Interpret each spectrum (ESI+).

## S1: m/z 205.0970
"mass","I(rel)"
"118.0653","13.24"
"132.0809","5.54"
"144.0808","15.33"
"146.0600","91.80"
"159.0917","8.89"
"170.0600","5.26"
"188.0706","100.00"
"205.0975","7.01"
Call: [M+H]+ of Tryptophan (C11H12N2O2); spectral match. NC(Cc1c[nH]c2ccccc12)C(=O)O Ambiguous: O=C(O)CNCc1c[nH]c2ccccc12 fits too. Belongs to Organoheterocyclic compounds / Indoles and derivatives. Eluted at 154 s.
Peak formulas, by exact mass: 205.0975 precursor | 188.0706 C11H10NO2+ | 170.0600 C11H8NO+ | 159.0917 C10H11N2+ | 146.0600 C9H8NO+ | 144.0808 C10H10N+ | 132.0809 C9H10N+ | 118.0653 C8H8N+

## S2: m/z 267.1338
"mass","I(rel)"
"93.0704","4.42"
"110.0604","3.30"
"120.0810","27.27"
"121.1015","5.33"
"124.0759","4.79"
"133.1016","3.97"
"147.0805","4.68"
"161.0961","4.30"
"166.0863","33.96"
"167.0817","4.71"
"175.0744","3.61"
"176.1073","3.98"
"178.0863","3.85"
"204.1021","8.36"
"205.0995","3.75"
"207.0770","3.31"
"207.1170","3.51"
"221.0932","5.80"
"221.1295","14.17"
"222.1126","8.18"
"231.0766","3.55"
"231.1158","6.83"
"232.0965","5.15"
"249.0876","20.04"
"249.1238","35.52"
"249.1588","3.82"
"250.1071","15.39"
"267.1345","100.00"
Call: Likely formula C13H18N2O4 ([M+H]+, ion C13H19N2O4+). Estimated probability 0.88. Eluted at 155 s.
Peak formulas, by exact mass: 267.1345 precursor | 250.1071 C13H16NO4+ | 249.1238 C13H17N2O3+ | 232.0965 C13H14NO3+ | 222.1126 C12H16NO3+ | 221.1295 C12H17N2O2+ | 221.0932 C11H13N2O3+ | 207.0770 C10H11N2O3+ | 204.1021 C12H14NO2+ | 178.0863 C10H12NO2+ | 176.1073 C11H14NO+ | 167.0817 C8H11N2O2+ | 166.0863 C9H12NO2+ | 161.0961 C11H13O+ | 147.0805 C10H11O+ | 124.0759 C7H10NO+ | 120.0810 C8H10N+ | 110.0604 C6H8NO+ | 93.0704 C7H9+

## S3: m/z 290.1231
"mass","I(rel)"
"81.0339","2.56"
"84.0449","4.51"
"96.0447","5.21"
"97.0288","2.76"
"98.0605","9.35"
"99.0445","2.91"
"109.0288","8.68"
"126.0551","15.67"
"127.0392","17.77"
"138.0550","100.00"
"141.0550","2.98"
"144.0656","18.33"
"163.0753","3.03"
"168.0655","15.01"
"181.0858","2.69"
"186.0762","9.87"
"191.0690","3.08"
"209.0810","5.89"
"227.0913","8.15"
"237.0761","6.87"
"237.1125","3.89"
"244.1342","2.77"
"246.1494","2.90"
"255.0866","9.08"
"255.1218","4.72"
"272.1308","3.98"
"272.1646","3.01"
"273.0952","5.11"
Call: Composition C12H20NO7+; not identified further. Class: Organooxygen compounds. Estimated probability 1.00. Eluted at 157 s.
Peak formulas, by exact mass: 255.0866 C12H15O6+ | 237.0761 C12H13O5+ | 227.0913 C11H15O5+ | 209.0810 C11H13O4+ | 186.0762 C8H12NO4+ | 168.0655 C8H10NO3+ | 144.0656 C6H10NO3+ | 138.0550 C7H8NO2+ | 127.0392 C6H7O3+ | 126.0551 C6H8NO2+ | 109.0288 C6H5O2+ | 98.0605 C5H8NO+ | 96.0447 C5H6NO+ | 84.0449 C4H6NO+

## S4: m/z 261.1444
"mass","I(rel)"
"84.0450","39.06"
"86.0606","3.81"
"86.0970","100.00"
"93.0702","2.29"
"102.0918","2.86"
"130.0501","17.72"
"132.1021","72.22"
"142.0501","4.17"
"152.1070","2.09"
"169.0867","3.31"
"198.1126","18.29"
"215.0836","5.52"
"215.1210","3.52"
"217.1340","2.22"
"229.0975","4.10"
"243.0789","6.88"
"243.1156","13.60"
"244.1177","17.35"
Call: [M+H]+, C11H20N2O5, CC(C)CC(N=C(O)CCC(N)C(=O)O)C(=O)O, gamma-Glutamylleucine [level 2] Regioisomers cannot be ruled out by MS2. Compound class: Organic acids and derivatives > Carboxylic acids and derivatives. Eluted at 159 s.
Peak formulas, by exact mass: 244.1177 C11H18NO5+ | 198.1126 C10H16NO3+ | 169.0867 C9H13O3+ | 152.1070 C9H14NO+ | 142.0501 C6H8NO3+ | 132.1021 C6H14NO2+ | 130.0501 C5H8NO3+ | 86.0970 C5H12N+ | 86.0606 C4H8NO+ | 84.0450 C4H6NO+

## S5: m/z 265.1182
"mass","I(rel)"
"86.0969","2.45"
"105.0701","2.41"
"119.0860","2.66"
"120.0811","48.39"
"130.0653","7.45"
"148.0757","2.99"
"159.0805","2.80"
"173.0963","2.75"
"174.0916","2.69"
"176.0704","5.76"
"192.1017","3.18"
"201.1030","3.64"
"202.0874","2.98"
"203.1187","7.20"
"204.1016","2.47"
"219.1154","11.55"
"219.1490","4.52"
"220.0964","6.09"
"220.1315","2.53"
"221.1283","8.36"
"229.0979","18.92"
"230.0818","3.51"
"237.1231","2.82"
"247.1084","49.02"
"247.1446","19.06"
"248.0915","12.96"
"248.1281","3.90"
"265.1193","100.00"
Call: Composition C13H17N2O4+; not identified further. Estimated probability 0.99. Eluted at 164 s.
Peak formulas, by exact mass: 265.1193 precursor | 248.0915 C13H14NO4+ | 247.1084 C13H15N2O3+ | 237.1231 C12H17N2O3+ | 230.0818 C13H12NO3+ | 229.0979 C13H13N2O2+ | 221.1283 C12H17N2O2+ | 220.0964 C12H14NO3+ | 204.1016 C12H14NO2+ | 203.1187 C12H15N2O+ | 202.0874 C12H12NO2+ | 201.1030 C12H13N2O+ | 192.1017 C11H14NO2+ | 176.0704 C10H10NO2+ | 174.0916 C11H12NO+ | 173.0963 C12H13O+ | 159.0805 C11H11O+ | 148.0757 C9H10NO+ | 130.0653 C9H8N+ | 120.0811 C8H10N+ | 119.0860 C9H11+ | 105.0701 C8H9+ | 86.0969 C5H12N+

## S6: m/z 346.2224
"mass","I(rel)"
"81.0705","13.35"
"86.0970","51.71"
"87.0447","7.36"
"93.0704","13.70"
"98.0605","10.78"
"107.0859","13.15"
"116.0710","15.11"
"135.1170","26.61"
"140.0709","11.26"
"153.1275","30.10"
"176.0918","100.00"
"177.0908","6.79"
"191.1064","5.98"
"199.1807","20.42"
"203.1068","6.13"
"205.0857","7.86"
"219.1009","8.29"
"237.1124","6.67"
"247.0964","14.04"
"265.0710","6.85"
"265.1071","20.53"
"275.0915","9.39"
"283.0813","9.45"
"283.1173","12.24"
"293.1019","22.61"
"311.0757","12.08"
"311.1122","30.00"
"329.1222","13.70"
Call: Composition C17H32NO6+; not identified further. Estimated probability 0.91. Eluted at 165 s.
Peak formulas, by exact mass: 177.0908 C11H13O2+ | 176.0918 C7H14NO4+ | 153.1275 C10H17O+ | 140.0709 C7H10NO2+ | 135.1170 C10H15+ | 116.0710 C5H10NO2+ | 107.0859 C8H11+ | 98.0605 C5H8NO+ | 93.0704 C7H9+ | 87.0447 C4H7O2+ | 86.0970 C5H12N+ | 81.0705 C6H9+

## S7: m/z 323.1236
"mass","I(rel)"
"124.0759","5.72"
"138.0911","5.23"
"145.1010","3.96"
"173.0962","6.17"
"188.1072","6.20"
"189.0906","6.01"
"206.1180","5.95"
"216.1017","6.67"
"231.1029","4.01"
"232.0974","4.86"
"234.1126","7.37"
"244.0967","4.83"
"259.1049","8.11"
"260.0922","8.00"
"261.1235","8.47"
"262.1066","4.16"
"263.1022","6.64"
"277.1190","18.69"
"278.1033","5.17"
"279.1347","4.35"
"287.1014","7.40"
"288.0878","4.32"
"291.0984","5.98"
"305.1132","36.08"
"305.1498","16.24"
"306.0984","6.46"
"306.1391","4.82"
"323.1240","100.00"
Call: Composition C15H19N2O6+; not identified further. Estimated probability 0.99. Eluted at 166 s.
Peak formulas, by exact mass: 323.1240 precursor | 306.0984 C15H16NO6+ | 305.1132 C15H17N2O5+ | 291.0984 C14H15N2O5+ | 288.0878 C15H14NO5+ | 279.1347 C14H19N2O4+ | 278.1033 C14H16NO5+ | 277.1190 C14H17N2O4+ | 261.1235 C14H17N2O3+ | 260.0922 C14H14NO4+ | 259.1049 C11H17NO6+• | 244.0967 C14H14NO3+ | 234.1126 C13H16NO3+ | 232.0974 C13H14NO3+ | 231.1029 C14H15O3+ | 216.1017 C13H14NO2+ | 206.1180 C12H16NO2+ | 189.0906 C12H13O2+ | 188.1072 C12H14NO+ | 173.0962 C12H13O+ | 138.0911 C8H12NO+ | 124.0759 C7H10NO+

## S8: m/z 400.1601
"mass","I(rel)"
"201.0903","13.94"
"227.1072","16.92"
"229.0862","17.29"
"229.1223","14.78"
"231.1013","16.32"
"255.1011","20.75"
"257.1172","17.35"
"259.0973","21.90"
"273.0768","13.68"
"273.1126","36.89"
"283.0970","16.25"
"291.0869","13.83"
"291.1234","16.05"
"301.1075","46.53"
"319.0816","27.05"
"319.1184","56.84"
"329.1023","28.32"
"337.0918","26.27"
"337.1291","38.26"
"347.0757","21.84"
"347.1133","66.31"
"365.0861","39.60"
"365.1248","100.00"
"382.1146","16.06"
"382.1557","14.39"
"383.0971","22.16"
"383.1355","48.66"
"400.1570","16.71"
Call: Likely formula C18H22O9 ([M+NH4]+, ion C18H26NO9+). Estimated probability 0.99. Eluted at 170 s.
Peak formulas, by exact mass: 400.1570 precursor | 383.1355 C18H23O9+ | 365.1248 C18H21O8+ | 347.1133 C18H19O7+ | 337.1291 C17H21O7+ | 337.0918 C16H17O8+ | 329.1023 C18H17O6+ | 319.1184 C17H19O6+ | 319.0816 C16H15O7+ | 301.1075 C17H17O5+ | 291.1234 C16H19O5+ | 291.0869 C15H15O6+ | 283.0970 C17H15O4+ | 273.1126 C16H17O4+ | 273.0768 C15H13O5+ | 259.0973 C15H15O4+ | 257.1172 C16H17O3+ | 231.1013 C14H15O3+ | 229.1223 C15H17O2+ | 227.1072 C15H15O2+

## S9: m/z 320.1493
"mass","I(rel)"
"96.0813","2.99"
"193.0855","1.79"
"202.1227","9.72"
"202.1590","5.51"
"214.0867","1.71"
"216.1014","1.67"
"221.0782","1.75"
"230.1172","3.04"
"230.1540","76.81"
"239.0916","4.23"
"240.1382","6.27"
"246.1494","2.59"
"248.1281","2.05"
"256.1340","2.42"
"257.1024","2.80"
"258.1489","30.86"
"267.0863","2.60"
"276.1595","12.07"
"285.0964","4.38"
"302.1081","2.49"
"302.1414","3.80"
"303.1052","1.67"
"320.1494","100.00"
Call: Likely formula C17H21NO5 ([M+H]+, ion C17H22NO5+). Estimated probability 0.89. Eluted at 170 s.
Peak formulas, by exact mass: 320.1494 precursor | 276.1595 C16H22NO3+ | 258.1489 C16H20NO2+ | 240.1382 C16H18NO+ | 239.0916 C12H15O5+ | 230.1540 C15H20NO+ | 202.1590 C14H20N+ | 202.1227 C13H16NO+

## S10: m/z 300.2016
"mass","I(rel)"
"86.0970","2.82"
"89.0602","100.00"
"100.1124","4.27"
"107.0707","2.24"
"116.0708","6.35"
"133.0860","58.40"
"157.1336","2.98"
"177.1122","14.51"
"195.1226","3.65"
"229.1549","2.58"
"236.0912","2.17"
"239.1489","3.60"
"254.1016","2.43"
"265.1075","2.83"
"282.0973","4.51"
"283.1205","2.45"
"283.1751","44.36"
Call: Hexaethylene glycol, OCCOCCOCCOCCOCCOCCO; C12H26O7, [M+NH4]+. No standard was run. Class: Organooxygen compounds. Estimated probability 0.94. Eluted at 172 s.
Peak formulas, by exact mass: 283.1751 C12H27O7+ | 89.0602 C4H9O2+ from *CCOCCO
Chance of each structure for C12H26O7 [M+NH4]+: Hexaethylene glycol, OCCOCCOCCOCCOCCOCCO, p=0.94 | none of these, p=0.06

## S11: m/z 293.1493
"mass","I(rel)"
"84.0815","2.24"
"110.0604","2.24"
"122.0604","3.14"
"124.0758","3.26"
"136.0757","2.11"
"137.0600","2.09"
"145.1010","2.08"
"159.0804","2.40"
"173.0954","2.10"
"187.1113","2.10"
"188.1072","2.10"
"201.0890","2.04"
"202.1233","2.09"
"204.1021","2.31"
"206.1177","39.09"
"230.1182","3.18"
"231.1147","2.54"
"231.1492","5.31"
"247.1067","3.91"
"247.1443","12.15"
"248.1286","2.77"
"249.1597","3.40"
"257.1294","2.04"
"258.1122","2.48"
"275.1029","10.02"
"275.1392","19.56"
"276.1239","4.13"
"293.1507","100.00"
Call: Composition C15H21N2O4+; not identified further. Estimated probability 0.99. Eluted at 173 s.
Peak formulas, by exact mass: 293.1507 precursor | 276.1239 C15H18NO4+ | 275.1392 C15H19N2O3+ | 258.1122 C15H16NO3+ | 257.1294 C15H17N2O2+ | 249.1597 C14H21N2O2+ | 248.1286 C14H18NO3+ | 247.1443 C14H19N2O2+ | 231.1492 C14H19N2O+ | 230.1182 C14H16NO2+ | 206.1177 C12H16NO2+ | 204.1021 C12H14NO2+ | 202.1233 C13H16NO+ | 188.1072 C12H14NO+ | 187.1113 C13H15O+ | 159.0804 C11H11O+ | 137.0600 C8H9O2+ | 136.0757 C8H10NO+ | 124.0758 C7H10NO+ | 122.0604 C7H8NO+ | 110.0604 C6H8NO+ | 84.0815 C5H10N+

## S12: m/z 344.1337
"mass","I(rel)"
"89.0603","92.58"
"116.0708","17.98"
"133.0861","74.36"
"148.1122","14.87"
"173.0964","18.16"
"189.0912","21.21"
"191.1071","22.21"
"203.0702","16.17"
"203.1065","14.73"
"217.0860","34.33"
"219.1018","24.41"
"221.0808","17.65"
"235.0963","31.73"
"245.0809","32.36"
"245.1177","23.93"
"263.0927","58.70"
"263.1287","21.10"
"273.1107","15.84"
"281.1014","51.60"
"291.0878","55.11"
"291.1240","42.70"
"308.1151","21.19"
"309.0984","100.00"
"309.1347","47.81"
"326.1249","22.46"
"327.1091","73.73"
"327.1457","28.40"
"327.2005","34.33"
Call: Composition C15H22NO8+; not identified further. Estimated probability 1.00. Eluted at 174 s.
Peak formulas, by exact mass: 327.1091 C15H19O8+ | 326.1249 C15H20NO7+ | 309.0984 C15H17O7+ | 291.0878 C15H15O6+ | 263.0927 C14H15O5+ | 245.0809 C14H13O4+ | 235.0963 C13H15O4+ | 221.0808 C12H13O4+ | 219.1018 C13H15O3+ | 217.0860 C13H13O3+ | 203.1065 C13H15O2+ | 203.0702 C12H11O3+ | 191.1071 C12H15O2+ | 189.0912 C12H13O2+ | 173.0964 C12H13O+ | 89.0603 C4H9O2+

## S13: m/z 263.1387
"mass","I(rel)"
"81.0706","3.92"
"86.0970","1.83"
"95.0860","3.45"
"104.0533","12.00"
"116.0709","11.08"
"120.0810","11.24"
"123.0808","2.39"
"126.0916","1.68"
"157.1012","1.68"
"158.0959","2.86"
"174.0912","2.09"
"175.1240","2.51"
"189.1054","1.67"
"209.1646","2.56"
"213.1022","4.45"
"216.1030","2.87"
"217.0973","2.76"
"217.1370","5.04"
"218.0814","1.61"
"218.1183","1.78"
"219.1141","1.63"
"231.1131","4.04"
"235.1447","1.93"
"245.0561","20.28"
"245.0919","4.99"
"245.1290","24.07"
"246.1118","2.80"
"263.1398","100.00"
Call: Composition C14H19N2O3+; not identified further. Estimated probability 0.91. Eluted at 178 s.
Peak formulas, by exact mass: 263.1398 precursor | 245.1290 C14H17N2O2+ | 235.1447 C13H19N2O2+ | 231.1131 C13H15N2O2+ | 219.1141 C12H15N2O2+ | 218.1183 C13H16NO2+ | 218.0814 C12H12NO3+ | 217.0973 C12H13N2O2+ | 216.1030 C13H14NO2+ | 213.1022 C13H13N2O+ | 175.1240 C11H15N2+ | 174.0912 C11H12NO+ | 158.0959 C11H12N+ | 126.0916 C7H12NO+ | 123.0808 C8H11O+ | 120.0810 C8H10N+ | 116.0709 C5H10NO2+ | 95.0860 C7H11+ | 86.0970 C5H12N+ | 81.0706 C6H9+

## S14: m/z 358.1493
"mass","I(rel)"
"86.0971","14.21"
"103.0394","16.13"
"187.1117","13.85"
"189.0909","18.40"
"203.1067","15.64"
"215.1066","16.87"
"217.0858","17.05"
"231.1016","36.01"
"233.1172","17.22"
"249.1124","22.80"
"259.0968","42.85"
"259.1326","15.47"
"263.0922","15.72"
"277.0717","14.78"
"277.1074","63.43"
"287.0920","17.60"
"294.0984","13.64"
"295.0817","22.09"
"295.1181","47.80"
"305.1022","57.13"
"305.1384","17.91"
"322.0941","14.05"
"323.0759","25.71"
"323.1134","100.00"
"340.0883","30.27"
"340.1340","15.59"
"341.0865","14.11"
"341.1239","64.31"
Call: Likely formula C16H20O8 ([M+NH4]+, ion C16H24NO8+). Estimated probability 0.97. Eluted at 178 s.
Peak formulas, by exact mass: 341.1239 C16H21O8+ | 323.1134 C16H19O7+ | 305.1022 C16H17O6+ | 295.1181 C15H19O6+ | 295.0817 C14H15O7+ | 294.0984 C14H16NO6+ | 287.0920 C16H15O5+ | 277.1074 C15H17O5+ | 277.0717 C14H13O6+ | 263.0922 C14H15O5+ | 259.0968 C15H15O4+ | 249.1124 C14H17O4+ | 233.1172 C14H17O3+ | 231.1016 C14H15O3+ | 217.0858 C13H13O3+ | 215.1066 C14H15O2+ | 203.1067 C13H15O2+ | 189.0909 C12H13O2+ | 187.1117 C13H15O+ | 103.0394 C4H7O3+

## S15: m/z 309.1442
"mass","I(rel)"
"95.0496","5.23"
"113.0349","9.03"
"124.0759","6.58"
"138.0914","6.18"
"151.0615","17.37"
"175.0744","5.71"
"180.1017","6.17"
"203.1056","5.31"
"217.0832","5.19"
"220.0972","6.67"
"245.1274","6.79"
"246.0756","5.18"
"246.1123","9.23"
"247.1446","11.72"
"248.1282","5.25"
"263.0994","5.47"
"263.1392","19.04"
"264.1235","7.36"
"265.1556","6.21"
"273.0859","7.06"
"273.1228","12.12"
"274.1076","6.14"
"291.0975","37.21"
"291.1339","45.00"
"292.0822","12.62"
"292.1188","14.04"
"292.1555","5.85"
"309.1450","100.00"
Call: Composition C15H21N2O5+; not identified further. Estimated probability 0.99. Eluted at 179 s.
Peak formulas, by exact mass: 309.1450 precursor | 292.1188 C15H18NO5+ | 291.1339 C15H19N2O4+ | 274.1076 C15H16NO4+ | 265.1556 C14H21N2O3+ | 264.1235 C14H18NO4+ | 263.1392 C14H19N2O3+ | 248.1282 C14H18NO3+ | 247.1446 C14H19N2O2+ | 246.1123 C14H16NO3+ | 220.0972 C12H14NO3+ | 217.0832 C8H13N2O5+ | 180.1017 C10H14NO2+ | 138.0914 C8H12NO+ | 124.0759 C7H10NO+ | 113.0349 C4H5N2O2+ | 95.0496 C6H7O+

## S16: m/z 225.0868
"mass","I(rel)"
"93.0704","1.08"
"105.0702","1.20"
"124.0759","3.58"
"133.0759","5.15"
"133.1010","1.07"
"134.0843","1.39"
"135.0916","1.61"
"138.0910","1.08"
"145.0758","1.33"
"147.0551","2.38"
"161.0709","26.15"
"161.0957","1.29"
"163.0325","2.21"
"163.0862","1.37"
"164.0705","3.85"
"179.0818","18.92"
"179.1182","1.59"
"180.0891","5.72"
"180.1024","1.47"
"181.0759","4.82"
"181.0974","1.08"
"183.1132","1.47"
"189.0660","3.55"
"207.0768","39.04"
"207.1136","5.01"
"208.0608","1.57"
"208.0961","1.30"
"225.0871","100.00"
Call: Likely formula C10H12N2O4 ([M+H]+, ion C10H13N2O4+). Estimated probability 0.93. Eluted at 180 s.
Peak formulas, by exact mass: 225.0871 precursor | 208.0608 C10H10NO4+ | 207.0768 C10H11N2O3+ | 189.0660 C10H9N2O2+ | 180.0891 C9H12N2O2+• | 179.0818 C9H11N2O2+ | 164.0705 C9H10NO2+ | 161.0709 C9H9N2O+ | 147.0551 C8H7N2O+ | 135.0916 C8H11N2+ | 133.0759 C8H9N2+ | 124.0759 C7H10NO+

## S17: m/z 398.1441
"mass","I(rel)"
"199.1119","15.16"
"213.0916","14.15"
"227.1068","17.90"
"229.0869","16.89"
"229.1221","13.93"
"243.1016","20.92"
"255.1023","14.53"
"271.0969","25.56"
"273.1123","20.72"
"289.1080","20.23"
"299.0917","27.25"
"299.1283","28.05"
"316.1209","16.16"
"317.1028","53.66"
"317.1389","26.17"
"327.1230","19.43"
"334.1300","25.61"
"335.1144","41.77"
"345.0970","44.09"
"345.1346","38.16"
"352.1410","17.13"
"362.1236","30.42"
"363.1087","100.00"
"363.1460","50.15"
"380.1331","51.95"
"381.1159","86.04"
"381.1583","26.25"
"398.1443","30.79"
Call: Composition C18H24NO9+; not identified further. Estimated probability 0.95. Eluted at 180 s.
Peak formulas, by exact mass: 398.1443 precursor | 363.1087 C18H19O8+ | 362.1236 C18H20NO7+ | 352.1410 C17H22NO7+ | 345.0970 C18H17O7+ | 335.1144 C17H19O7+ | 334.1300 C17H20NO6+ | 317.1028 C17H17O6+ | 299.0917 C17H15O5+ | 289.1080 C16H17O5+ | 273.1123 C16H17O4+ | 271.0969 C16H15O4+ | 255.1023 C16H15O3+ | 243.1016 C15H15O3+ | 229.1221 C15H17O2+ | 229.0869 C14H13O3+ | 227.1068 C15H15O2+ | 213.0916 C14H13O2+ | 199.1119 C14H15O+

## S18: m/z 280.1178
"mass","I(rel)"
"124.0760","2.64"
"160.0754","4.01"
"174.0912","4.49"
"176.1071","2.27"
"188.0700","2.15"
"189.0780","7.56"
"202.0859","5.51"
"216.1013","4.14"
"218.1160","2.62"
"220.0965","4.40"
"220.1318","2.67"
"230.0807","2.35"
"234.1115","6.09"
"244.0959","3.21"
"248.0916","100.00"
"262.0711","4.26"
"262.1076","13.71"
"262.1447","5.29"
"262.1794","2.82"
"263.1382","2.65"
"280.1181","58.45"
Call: Composition C14H18NO5+; not identified further. Estimated probability 1.00. Eluted at 181 s.
Peak formulas, by exact mass: 280.1181 precursor | 262.1076 C14H16NO4+ | 248.0916 C13H14NO4+ | 220.0965 C12H14NO3+ | 202.0859 C12H12NO2+ | 174.0912 C11H12NO+ | 160.0754 C10H10NO+

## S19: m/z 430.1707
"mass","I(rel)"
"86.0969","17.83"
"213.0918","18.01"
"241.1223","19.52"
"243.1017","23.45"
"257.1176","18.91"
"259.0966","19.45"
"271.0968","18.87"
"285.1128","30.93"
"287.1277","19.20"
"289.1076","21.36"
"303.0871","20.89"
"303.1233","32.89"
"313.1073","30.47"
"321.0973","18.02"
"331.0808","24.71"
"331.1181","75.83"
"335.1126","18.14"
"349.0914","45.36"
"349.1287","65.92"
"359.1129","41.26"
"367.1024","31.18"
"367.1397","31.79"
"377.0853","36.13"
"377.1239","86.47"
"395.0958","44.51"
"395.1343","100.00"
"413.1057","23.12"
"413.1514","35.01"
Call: Likely formula C19H24O10 ([M+NH4]+, ion C19H28NO10+). Estimated probability 0.98. Eluted at 183 s.
Peak formulas, by exact mass: 395.1343 C19H23O9+ | 377.1239 C19H21O8+ | 367.1397 C18H23O8+ | 367.1024 C17H19O9+ | 359.1129 C19H19O7+ | 349.1287 C18H21O7+ | 335.1126 C17H19O7+ | 331.1181 C18H19O6+ | 321.0973 C16H17O7+ | 313.1073 C18H17O5+ | 303.1233 C17H19O5+ | 303.0871 C16H15O6+ | 289.1076 C16H17O5+ | 287.1277 C17H19O4+ | 285.1128 C17H17O4+ | 271.0968 C16H15O4+ | 257.1176 C16H17O3+ | 241.1223 C16H17O2+ | 213.0918 C14H13O2+

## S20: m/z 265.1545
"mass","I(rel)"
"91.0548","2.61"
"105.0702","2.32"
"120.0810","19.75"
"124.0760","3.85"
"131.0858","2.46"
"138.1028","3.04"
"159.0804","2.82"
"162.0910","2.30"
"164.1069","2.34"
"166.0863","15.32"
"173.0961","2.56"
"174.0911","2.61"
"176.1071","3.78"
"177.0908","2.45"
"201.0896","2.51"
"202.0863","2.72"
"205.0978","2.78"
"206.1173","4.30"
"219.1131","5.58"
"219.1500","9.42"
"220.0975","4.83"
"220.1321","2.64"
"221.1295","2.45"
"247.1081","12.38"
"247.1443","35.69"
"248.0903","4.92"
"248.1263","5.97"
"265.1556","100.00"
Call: Composition C14H21N2O3+; not identified further. Estimated probability 1.00. Eluted at 184 s.
Peak formulas, by exact mass: 265.1556 precursor | 247.1443 C14H19N2O2+ | 221.1295 C12H17N2O2+ | 220.0975 C12H14NO3+ | 219.1500 C13H19N2O+ | 219.1131 C12H15N2O2+ | 206.1173 C12H16NO2+ | 205.0978 C11H13N2O2+ | 202.0863 C12H12NO2+ | 177.0908 C11H13O2+ | 176.1071 C11H14NO+ | 174.0911 C11H12NO+ | 173.0961 C12H13O+ | 166.0863 C9H12NO2+ | 164.1069 C10H14NO+ | 162.0910 C10H12NO+ | 159.0804 C11H11O+ | 131.0858 C10H11+ | 124.0760 C7H10NO+ | 120.0810 C8H10N+ | 105.0702 C8H9+ | 91.0548 C7H7+

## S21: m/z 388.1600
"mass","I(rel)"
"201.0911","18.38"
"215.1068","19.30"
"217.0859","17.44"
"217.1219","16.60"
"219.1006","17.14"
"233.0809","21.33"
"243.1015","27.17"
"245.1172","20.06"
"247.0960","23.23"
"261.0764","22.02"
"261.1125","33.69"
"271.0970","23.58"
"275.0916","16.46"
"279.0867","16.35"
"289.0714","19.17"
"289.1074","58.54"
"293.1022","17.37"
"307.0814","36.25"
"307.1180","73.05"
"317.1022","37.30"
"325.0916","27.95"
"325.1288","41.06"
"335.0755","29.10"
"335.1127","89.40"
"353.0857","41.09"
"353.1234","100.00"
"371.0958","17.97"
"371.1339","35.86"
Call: Likely formula C17H22O9 ([M+NH4]+, ion C17H26NO9+). Estimated probability 0.99. Eluted at 185 s.
Peak formulas, by exact mass: 371.1339 C17H23O9+ | 353.1234 C17H21O8+ | 335.1127 C17H19O7+ | 325.1288 C16H21O7+ | 317.1022 C17H17O6+ | 307.1180 C16H19O6+ | 307.0814 C15H15O7+ | 293.1022 C15H17O6+ | 289.1074 C16H17O5+ | 289.0714 C15H13O6+ | 279.0867 C14H15O6+ | 275.0916 C15H15O5+ | 271.0970 C16H15O4+ | 261.1125 C15H17O4+ | 261.0764 C14H13O5+ | 245.1172 C15H17O3+ | 243.1015 C15H15O3+ | 217.1219 C14H17O2+ | 215.1068 C14H15O2+ | 201.0911 C13H13O2+

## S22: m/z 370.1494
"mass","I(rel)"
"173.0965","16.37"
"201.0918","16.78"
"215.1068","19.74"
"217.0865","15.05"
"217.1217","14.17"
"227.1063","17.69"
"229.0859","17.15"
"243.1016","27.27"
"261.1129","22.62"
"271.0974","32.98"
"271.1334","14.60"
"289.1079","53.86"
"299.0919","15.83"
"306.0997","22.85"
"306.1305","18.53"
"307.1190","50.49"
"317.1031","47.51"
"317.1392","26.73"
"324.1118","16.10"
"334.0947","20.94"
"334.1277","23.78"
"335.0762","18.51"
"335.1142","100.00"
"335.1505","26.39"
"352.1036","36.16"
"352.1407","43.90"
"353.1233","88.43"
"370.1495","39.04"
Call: Composition C17H24NO8+; not identified further. Estimated probability 1.00. Eluted at 187 s.
Peak formulas, by exact mass: 370.1495 precursor | 353.1233 C17H21O8+ | 352.1407 C17H22NO7+ | 335.1142 C17H19O7+ | 317.1031 C17H17O6+ | 307.1190 C16H19O6+ | 299.0919 C17H15O5+ | 289.1079 C16H17O5+ | 271.0974 C16H15O4+ | 261.1129 C15H17O4+ | 243.1016 C15H15O3+ | 229.0859 C14H13O3+ | 217.0865 C13H13O3+ | 215.1068 C14H15O2+ | 201.0918 C13H13O2+ | 173.0965 C12H13O+

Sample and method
Source given for the study: environmental samples
Acquired on: Q Exactive
Study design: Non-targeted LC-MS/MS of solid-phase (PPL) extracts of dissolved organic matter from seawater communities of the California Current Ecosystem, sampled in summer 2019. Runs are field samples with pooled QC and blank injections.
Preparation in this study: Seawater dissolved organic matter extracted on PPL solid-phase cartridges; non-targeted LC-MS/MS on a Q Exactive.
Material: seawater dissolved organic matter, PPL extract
Extract: PPL solid-phase extraction
Setting: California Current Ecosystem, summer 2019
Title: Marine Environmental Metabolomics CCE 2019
